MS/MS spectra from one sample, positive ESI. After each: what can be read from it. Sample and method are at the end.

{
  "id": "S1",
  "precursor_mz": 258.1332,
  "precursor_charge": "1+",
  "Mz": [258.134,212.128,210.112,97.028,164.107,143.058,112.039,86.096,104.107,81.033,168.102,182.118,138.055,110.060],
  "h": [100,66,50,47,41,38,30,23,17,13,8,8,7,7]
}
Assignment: The ion is C12H20NO5+. (p = 0.99). RT 0.4 min.
Peak assignments: 81.033 C5H5O+; 86.096 C5H12N+; 97.028 C5H5O2+; 104.107 C5H14NO+; 110.060 C6H8NO+; 112.039 C5H6NO2+; 138.055 C7H8NO2+; 164.107 C10H14NO+; 168.102 C9H14NO2+; 182.118 C10H16NO2+; 210.112 C11H16NO3+; 212.128 C11H18NO3+; 258.134 C12H20NO5+ precursor

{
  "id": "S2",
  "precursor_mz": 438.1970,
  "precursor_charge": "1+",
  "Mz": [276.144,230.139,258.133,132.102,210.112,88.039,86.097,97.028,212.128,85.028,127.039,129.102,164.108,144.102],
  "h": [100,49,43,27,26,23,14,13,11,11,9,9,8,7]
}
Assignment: The ion is C18H32NO11+. (p = 0.92). RT 0.4 min.
Peak assignments: 85.028 C4H5O2+; 86.097 C5H12N+; 88.039 C3H6NO2+; 97.028 C5H5O2+; 127.039 C6H7O3+; 132.102 C6H14NO2+; 144.102 C7H14NO2+; 164.108 C10H14NO+; 210.112 C11H16NO3+; 212.128 C11H18NO3+; 230.139 C11H20NO4+; 258.133 C12H20NO5+; 276.144 C12H22NO6+

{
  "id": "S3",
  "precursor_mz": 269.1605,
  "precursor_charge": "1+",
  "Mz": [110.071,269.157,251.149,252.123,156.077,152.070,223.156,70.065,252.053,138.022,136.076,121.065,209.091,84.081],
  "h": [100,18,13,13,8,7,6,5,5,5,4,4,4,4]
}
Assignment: Formula C12H20N4O3, ion [M+H]+. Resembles Histidinyl-Isoleucine (CCC(C)C(NC(=O)C(N)Cc1c[nH]cn1)C(=O)O) but not peak for peak; possibly an isomer. The isomer Histidinyl-Leucine (CC(C)CC(NC(=O)C(N)Cc1c[nH]cn1)C(=O)O) fits about as well. RT 0.5 min.
Peak assignments: 70.065 C4H8N+; 84.081 C5H10N+; 110.071 C5H8N3+; 136.076 C8H10NO+; 156.077 C6H10N3O2+; 223.156 C11H19N4O+; 251.149 C12H19N4O2+

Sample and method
Organism: Rattus
Acquired on: Q Exactive
Preparation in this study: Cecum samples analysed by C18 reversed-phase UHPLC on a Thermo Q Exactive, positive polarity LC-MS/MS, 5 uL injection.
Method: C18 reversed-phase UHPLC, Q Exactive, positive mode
Material: cecum
Dataset: SEED - Rat Cecum
Accession: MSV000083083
